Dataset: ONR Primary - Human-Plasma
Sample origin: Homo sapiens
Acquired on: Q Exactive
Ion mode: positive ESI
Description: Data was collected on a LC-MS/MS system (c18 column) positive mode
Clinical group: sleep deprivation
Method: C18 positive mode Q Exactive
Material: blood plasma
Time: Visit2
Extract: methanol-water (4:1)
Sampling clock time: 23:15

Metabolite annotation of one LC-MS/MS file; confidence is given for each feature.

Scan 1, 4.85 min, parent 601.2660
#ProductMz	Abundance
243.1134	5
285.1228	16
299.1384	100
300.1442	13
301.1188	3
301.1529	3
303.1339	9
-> Composition C33H37N4O7+; not identified further. (p = 0.95).
Fragment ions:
303.1339: C16H19N2O4+
299.1384: C17H19N2O3+
285.1228: C16H17N2O3+
243.1134: C14H15N2O2+

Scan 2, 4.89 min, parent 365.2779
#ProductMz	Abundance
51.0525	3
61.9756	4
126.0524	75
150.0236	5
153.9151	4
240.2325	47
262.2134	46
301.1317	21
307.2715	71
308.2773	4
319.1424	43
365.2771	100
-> Lauramidopropyl betaine, CCCCCCCCCCCC(=O)NCCC[N+](C)(C)CC(=O)[O-] or a close isomer (C19H38N2O3, [M+Na]+). (p = 0.91).
Fragment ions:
365.2771: C19H38N2NaO3+ precursor
307.2715: C17H36N2NaO+
262.2134: C15H29NNaO+
240.2325: C15H30NO+
126.0524: C4H9NNaO2+
Structure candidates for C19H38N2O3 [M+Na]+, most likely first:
Lauramidopropyl betaine, CCCCCCCCCCCC(=O)NCCC[N+](C)(C)CC(=O)[O-], p=91%
other, p=9%

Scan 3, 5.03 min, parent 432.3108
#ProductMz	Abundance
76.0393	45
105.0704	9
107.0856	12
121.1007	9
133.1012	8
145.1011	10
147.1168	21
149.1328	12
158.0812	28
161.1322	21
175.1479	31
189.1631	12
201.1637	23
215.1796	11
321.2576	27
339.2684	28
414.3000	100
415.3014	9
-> Composition C26H42NO4+; not identified further. (p = 1.00).
Fragment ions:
414.3000: C26H40NO3+
339.2684: C24H35O+
321.2576: C24H33+
215.1796: C16H23+
201.1637: C15H21+
189.1631: C14H21+
175.1479: C13H19+
161.1322: C12H17+
158.0812: C7H12NO3+
149.1328: C11H17+
147.1168: C11H15+
145.1011: C11H13+
133.1012: C10H13+
121.1007: C9H13+
107.0856: C8H11+
105.0704: C8H9+
76.0393: C2H6NO2+

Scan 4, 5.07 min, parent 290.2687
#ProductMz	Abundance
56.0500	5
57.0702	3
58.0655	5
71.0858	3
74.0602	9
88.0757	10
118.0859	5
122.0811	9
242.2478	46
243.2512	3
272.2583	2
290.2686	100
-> Composition C16H36NO3+; not identified further. (p = 0.99).
Fragment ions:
290.2686: C16H36NO3+ precursor
272.2583: C16H34NO2+
242.2478: C15H32NO+
122.0811: C4H12NO3+
118.0859: C5H12NO2+
88.0757: C4H10NO+
74.0602: C3H8NO+
71.0858: C5H11+
58.0655: C3H8N+
57.0702: C4H9+
56.0500: C3H6N+

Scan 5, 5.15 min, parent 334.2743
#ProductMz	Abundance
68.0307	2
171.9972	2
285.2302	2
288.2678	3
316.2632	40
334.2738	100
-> Composition C21H36NO2+; not identified further. (p = 0.99).
Fragment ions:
334.2738: C21H36NO2+ precursor
316.2632: C21H34NO+
288.2678: C20H34N+
Structure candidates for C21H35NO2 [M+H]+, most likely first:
Preubetain H, CC(O)CCCCCCCC1CC(O)C(Cc2ccccc2)N1C, p=7%
Preubetain I, CCC(O)CCCCCCC1CC(O)C(Cc2ccccc2)N1C, p=4%
Preubetain K, CCCC(O)CCCCCC1CC(O)C(Cc2ccccc2)N1C, p=3%
other, p=86%

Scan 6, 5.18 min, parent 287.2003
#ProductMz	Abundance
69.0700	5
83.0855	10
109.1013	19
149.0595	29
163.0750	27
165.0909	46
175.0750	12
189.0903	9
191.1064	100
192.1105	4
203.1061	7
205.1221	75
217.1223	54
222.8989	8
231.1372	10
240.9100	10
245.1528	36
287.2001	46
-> Composition C19H27O2+; not identified further. (p = 0.99).
Fragment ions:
287.2001: C19H27O2+ precursor
245.1528: C16H21O2+
231.1372: C15H19O2+
217.1223: C14H17O2+
205.1221: C13H17O2+
203.1061: C13H15O2+
191.1064: C12H15O2+
189.0903: C12H13O2+
175.0750: C11H11O2+
165.0909: C10H13O2+
163.0750: C10H11O2+
149.0595: C9H9O2+
109.1013: C8H13+
83.0855: C6H11+
69.0700: C5H9+

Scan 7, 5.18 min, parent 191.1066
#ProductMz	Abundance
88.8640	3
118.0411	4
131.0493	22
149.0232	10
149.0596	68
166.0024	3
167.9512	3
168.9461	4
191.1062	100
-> Composition C12H15O2+; not identified further. (p = 1.00).
Fragment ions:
191.1062: C12H15O2+ precursor
149.0596: C9H9O2+
131.0493: C9H7O+
Structure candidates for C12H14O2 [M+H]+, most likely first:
Propyl cinnamate, CCCOC(=O)C=Cc1ccccc1, p=45%
Isopropyl cinnamate, CC(C)OC(=O)C=Cc1ccccc1, p=20%
other, p=35%

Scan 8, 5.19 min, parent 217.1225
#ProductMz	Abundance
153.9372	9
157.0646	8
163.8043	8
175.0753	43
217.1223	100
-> Composition C14H17O2+; not identified further. (p = 0.98).
Fragment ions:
217.1223: C14H17O2+ precursor
175.0753: C11H11O2+
157.0646: C11H9O+

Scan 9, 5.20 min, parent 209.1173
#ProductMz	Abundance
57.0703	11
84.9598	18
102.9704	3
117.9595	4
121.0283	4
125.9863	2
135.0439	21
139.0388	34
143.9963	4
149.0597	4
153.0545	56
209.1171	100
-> Composition C12H17O3+; not identified further. (p = 1.00).
Fragment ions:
209.1171: C12H17O3+ precursor
153.0545: C8H9O3+
149.0597: C9H9O2+
139.0388: C7H7O3+
135.0439: C8H7O2+
121.0283: C7H5O2+
57.0703: C4H9+
Structure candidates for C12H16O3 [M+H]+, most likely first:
1-(2,4-dihydroxyphenyl)-3-methylpentan-1-one, CCC(C)CC(=O)c1ccc(O)cc1O, p=11%
1-(2,4-dihydroxyphenyl)-3,3-dimethylbutan-1-one, CC(C)(C)CC(=O)c1ccc(O)cc1O, p=3%
other, p=86%

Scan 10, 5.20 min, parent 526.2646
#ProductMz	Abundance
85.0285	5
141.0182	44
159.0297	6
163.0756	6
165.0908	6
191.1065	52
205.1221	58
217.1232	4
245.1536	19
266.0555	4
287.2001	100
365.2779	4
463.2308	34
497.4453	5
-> Likely formula C26H36O10 ([M+NH4]+, ion C26H40NO10+). (p = 0.93).
Fragment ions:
463.2308: C25H35O8+
287.2001: C19H27O2+
245.1536: C16H21O2+
205.1221: C13H17O2+
191.1065: C12H15O2+
165.0908: C10H13O2+
163.0756: C10H11O2+
141.0182: C6H5O4+
85.0285: C4H5O2+

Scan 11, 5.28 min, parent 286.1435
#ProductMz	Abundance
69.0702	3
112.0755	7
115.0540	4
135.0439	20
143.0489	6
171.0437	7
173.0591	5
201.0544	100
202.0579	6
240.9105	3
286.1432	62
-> Putatively Piperine (C17H19NO3, [M+H]+): O=C(C=CC=Cc1ccc2c(c1)OCO2)N1CCCCC1.
Fragment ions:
286.1432: C17H20NO3+ precursor
201.0544: C12H9O3+ from *C(=O)C=CC=Cc1ccc2c(c1)OCO2
173.0591: C11H9O2+ from *C=CC=Cc1ccc2c(c1)OCO2
171.0437: C11H7O2+
143.0489: C10H7O+
135.0439: C8H7O2+
115.0540: C9H7+
112.0755: C6H10NO+ from *C(=O)N1CCCCC1
69.0702: C5H9+

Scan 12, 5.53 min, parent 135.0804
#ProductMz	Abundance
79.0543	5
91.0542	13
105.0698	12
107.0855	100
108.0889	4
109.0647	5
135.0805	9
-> Composition C9H11O+; not identified further. (p = 1.00).
Fragment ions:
135.0805: C9H11O+ precursor
109.0647: C7H9O+
107.0855: C8H11+
105.0698: C8H9+
91.0542: C7H7+
79.0543: C6H7+

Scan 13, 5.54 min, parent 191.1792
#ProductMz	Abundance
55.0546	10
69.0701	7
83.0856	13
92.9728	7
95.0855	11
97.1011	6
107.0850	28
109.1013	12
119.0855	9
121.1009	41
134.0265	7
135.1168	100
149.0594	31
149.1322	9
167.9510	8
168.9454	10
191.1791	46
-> Composition C14H23+; not identified further. (p = 1.00).
Fragment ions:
191.1791: C14H23+ precursor
149.1322: C11H17+
135.1168: C10H15+
121.1009: C9H13+
119.0855: C9H11+
109.1013: C8H13+
107.0850: C8H11+
97.1011: C7H13+
95.0855: C7H11+
83.0856: C6H11+
69.0701: C5H9+
55.0546: C4H7+
Structure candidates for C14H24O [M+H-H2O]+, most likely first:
CC(C)=CC1(O)C2(C)CCC(C2)C1(C)C, p=8%
2-methyl-4-(2,6,6-trimethylcyclohexen-1-yl)but-3-en-2-ol, CC1=C(C=CC(C)(C)O)C(C)(C)CCC1, p=4%
1,2,3,3,5,6-hexamethylbicyclo[2.2.2]oct-5-en-2-ol, CC1=C(C)C2(C)CCC1C(C)(C)C2(C)O, p=3%
other, p=85%

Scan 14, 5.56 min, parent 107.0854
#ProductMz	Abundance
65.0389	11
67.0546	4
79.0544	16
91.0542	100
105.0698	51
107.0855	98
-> Composition C8H11+; not identified further. (p = 1.00).
Fragment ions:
107.0855: C8H11+ precursor
91.0542: C7H7+
79.0544: C6H7+
67.0546: C5H7+
65.0389: C5H5+

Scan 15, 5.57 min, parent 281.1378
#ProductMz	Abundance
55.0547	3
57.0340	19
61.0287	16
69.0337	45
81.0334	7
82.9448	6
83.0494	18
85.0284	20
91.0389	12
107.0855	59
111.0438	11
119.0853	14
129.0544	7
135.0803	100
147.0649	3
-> Composition C15H21O5+; not identified further. (p = 1.00).
Fragment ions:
135.0803: C9H11O+
129.0544: C6H9O3+
119.0853: C9H11+
111.0438: C6H7O2+
107.0855: C8H11+
91.0389: C3H7O3+
85.0284: C4H5O2+
83.0494: C5H7O+
81.0334: C5H5O+
69.0337: C4H5O+
61.0287: C2H5O2+
57.0340: C3H5O+
Structure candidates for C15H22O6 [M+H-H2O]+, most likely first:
Cc1ccc(C2OC(CO)C(O)C(C(O)CO)O2)cc1C, p=27%
Cc1ccc(C2OCC(O)C(C(O)C(O)CO)O2)cc1C, p=9%
Cc1ccc(C2OCC(O)C(C(O)C(O)CO)O2)c(C)c1, p=7%
other, p=57%

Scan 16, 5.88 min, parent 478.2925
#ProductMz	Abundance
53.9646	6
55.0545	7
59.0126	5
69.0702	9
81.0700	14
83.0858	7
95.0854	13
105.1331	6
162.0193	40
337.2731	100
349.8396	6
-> lysophosphatidylethanolamine; LPE 18:2; C23H44NO7P; [M+H]+.
Fragment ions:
337.2731: C21H37O3+
95.0854: C7H11+
83.0858: C6H11+
81.0700: C6H9+
69.0702: C5H9+
59.0126: C2H3O2+
55.0545: C4H7+

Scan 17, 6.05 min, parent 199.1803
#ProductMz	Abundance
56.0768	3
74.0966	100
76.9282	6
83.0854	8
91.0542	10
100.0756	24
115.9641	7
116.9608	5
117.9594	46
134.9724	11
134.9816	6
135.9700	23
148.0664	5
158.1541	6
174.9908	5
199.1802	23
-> Likely formula C11H22N2O ([M+H]+, ion C11H23N2O+). (p = 0.94).
Fragment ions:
199.1802: C11H23N2O+ precursor
158.1541: C9H20NO+
100.0756: C5H10NO+
91.0542: C7H7+
83.0854: C6H11+
74.0966: C4H12N+
Structure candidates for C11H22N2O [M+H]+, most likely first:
3-cyclohexyl-1,1-diethylurea, CCN(CC)C(=O)NC1CCCCC1, p=38%
other, p=62%

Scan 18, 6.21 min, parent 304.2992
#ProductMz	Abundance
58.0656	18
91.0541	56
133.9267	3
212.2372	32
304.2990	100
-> Benzododecinium, CCCCCCCCCCCC[N+](C)(C)Cc1ccccc1 or a close isomer (C21H38N, [M]+). (p = 0.97).
Fragment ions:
304.2990: C21H38N+ precursor
212.2372: C14H30N+
91.0541: C7H7+
58.0656: C3H8N+
Structure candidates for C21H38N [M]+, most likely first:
Benzododecinium, CCCCCCCCCCCC[N+](C)(C)Cc1ccccc1, p=97%
other, p=3%

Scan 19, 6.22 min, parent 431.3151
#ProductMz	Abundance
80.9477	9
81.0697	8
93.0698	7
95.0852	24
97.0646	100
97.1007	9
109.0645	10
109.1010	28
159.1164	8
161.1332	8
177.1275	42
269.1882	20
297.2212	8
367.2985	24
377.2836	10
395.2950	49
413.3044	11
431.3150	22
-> [M+H]+ of C27H42O4; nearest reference CC(CCCC(C)C1CCC2C3C(O)CC4=CC(=O)CCC4(C)C3CCC12C)C(=O)O, or a close isomer. Alternative with the same formula: CC(CCCC(C)C1CCC2C3C(O)C=C4CC(=O)CCC4(C)C3CCC12C)C(=O)O.
Fragment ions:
431.3150: C27H43O4+ precursor
413.3044: C27H41O3+
395.2950: C27H39O2+
377.2836: C27H37O+
367.2985: C26H39O+
297.2212: C21H29O+
177.1275: C12H17O+
159.1164: C12H15+
109.1010: C8H13+
97.0646: C6H9O+
95.0852: C7H11+
81.0697: C6H9+

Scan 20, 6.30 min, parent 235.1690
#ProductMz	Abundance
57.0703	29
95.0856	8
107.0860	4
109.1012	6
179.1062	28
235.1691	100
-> Composition C15H23O2+; not identified further. (p = 1.00).
Fragment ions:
235.1691: C15H23O2+ precursor
179.1062: C11H15O2+
109.1012: C8H13+
107.0860: C8H11+
95.0856: C7H11+
57.0703: C4H9+

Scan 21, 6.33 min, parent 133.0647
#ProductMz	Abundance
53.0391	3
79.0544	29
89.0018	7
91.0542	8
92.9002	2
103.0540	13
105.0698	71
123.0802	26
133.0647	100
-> Composition C9H9O+; not identified further. (p = 1.00).
Fragment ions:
133.0647: C9H9O+ precursor
105.0698: C8H9+
103.0540: C8H7+
91.0542: C7H7+
79.0544: C6H7+
53.0391: C4H5+

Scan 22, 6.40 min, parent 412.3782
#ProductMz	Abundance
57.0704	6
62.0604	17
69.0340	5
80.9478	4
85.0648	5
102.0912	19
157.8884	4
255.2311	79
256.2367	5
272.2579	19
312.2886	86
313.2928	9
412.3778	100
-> Likely formula C25H49NO3 ([M+H]+, ion C25H50NO3+). Class: Fatty Acyls. (p = 0.88).
Fragment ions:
412.3778: C25H50NO3+ precursor
312.2886: C19H38NO2+
272.2579: C16H34NO2+
255.2311: C16H31O2+
102.0912: C5H12NO+
85.0648: C5H9O+
69.0340: C4H5O+
62.0604: C2H8NO+
57.0704: C4H9+
Structure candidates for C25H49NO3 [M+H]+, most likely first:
CCCCCCCCCCCCCC(=O)OCCN1C(C)(C)CC(O)CC1(C)C (in silico), p=18%
other, p=82%

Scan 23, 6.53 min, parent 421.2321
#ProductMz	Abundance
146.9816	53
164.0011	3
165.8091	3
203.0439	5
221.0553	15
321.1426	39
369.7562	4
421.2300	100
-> Likely formula C18H39O7P ([M+Na]+, ion C18H39NaO7P+). Class: Organic phosphoric acids and derivatives. (p = 1.00).
Fragment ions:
421.2300: C18H39NaO7P+ precursor
321.1426: C12H27NaO6P+
221.0553: C6H15NaO5P+
203.0439: C6H13NaO4P+
146.9816: C2H5NaO4P+
Structure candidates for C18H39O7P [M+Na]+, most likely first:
Tri(butoxyethyl)phosphate, CCCCOCCOP(=O)(OCCOCCCC)OCCOCCCC, p=17%
other, p=83%

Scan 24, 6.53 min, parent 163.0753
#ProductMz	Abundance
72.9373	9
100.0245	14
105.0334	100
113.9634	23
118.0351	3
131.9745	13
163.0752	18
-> Composition C10H11O2+; not identified further. (p = 0.92).
Fragment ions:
163.0752: C10H11O2+ precursor
105.0334: C7H5O+
Structure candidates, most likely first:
Benzoylacetone, CC(=O)CC(=O)c1ccccc1 as [M+H]+, p=30%
Allyl benzoate, C=CCOC(=O)c1ccccc1 as [M+H]+, p=6%
2-hydroxypropyl benzoate, CC(O)COC(=O)c1ccccc1 as [M+H-H2O]+, p=5%
3-hydroxypropyl benzoate, O=C(OCCCO)c1ccccc1 as [M+H-H2O]+, p=3%
other, p=56%

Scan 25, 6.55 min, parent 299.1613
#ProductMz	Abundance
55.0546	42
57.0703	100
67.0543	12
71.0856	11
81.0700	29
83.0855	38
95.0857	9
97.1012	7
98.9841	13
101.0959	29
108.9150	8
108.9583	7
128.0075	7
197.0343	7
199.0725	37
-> [M+H]+ of C12H27O6P. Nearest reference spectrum Bis(2-butoxyethyl) hydrogen phosphate, C(COCCCC)OP(=O)(O)OCCOCCCC; the fit is partial, so an isomer is as likely.
Fragment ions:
199.0725: C6H16O5P+
101.0959: C6H13O+
98.9841: H4O4P+
83.0855: C6H11+
57.0703: C4H9+
55.0546: C4H7+

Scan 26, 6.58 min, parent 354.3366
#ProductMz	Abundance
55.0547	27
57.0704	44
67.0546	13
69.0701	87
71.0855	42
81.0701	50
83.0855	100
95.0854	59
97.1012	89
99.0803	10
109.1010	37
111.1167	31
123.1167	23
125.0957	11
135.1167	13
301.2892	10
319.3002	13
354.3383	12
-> Composition C22H44NO2+; not identified further. (p = 1.00).
Fragment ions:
354.3383: C22H44NO2+ precursor
319.3002: C22H39O+
301.2892: C22H37+
135.1167: C10H15+
125.0957: C8H13O+
123.1167: C9H15+
111.1167: C8H15+
109.1010: C8H13+
99.0803: C6H11O+
97.1012: C7H13+
95.0854: C7H11+
83.0855: C6H11+
81.0701: C6H9+
71.0855: C5H11+
69.0701: C5H9+
67.0546: C5H7+
57.0704: C4H9+
55.0547: C4H7+

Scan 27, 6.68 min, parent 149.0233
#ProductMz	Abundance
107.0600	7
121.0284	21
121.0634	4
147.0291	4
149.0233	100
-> Composition C8H5O3+; not identified further. (p = 0.95).
Fragment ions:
149.0233: C8H5O3+ precursor
121.0284: C7H5O2+

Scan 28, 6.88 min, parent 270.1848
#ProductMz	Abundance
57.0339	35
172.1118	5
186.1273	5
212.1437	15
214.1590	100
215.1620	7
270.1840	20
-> Likely formula C18H23NO ([M+H]+, ion C18H24NO+). (p = 0.96).
Fragment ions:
270.1840: C18H24NO+ precursor
214.1590: C15H20N+
212.1437: C15H18N+
186.1273: C13H16N+
172.1118: C12H14N+
57.0339: C3H5O+

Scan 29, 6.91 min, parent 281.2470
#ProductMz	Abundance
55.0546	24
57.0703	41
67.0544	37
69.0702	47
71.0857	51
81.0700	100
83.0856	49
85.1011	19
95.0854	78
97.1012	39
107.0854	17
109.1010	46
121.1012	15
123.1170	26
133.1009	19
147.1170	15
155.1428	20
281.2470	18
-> Composition C18H33O2+; not identified further. (p = 1.00).
Fragment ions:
281.2470: C18H33O2+ precursor
155.1428: C10H19O+
147.1170: C11H15+
133.1009: C10H13+
123.1170: C9H15+
121.1012: C9H13+
109.1010: C8H13+
107.0854: C8H11+
97.1012: C7H13+
95.0854: C7H11+
85.1011: C6H13+
83.0856: C6H11+
81.0700: C6H9+
71.0857: C5H11+
69.0702: C5H9+
67.0544: C5H7+
57.0703: C4H9+
55.0546: C4H7+
Structure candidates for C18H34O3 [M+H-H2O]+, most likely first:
10-Oxooctadecanoic acid, CCCCCCCCC(=O)CCCCCCCCC(=O)O, p=30%
FA 18:1+1O, CCCCCCCCC1OC1CCCCCCCC(=O)O, p=3%
other, p=67%
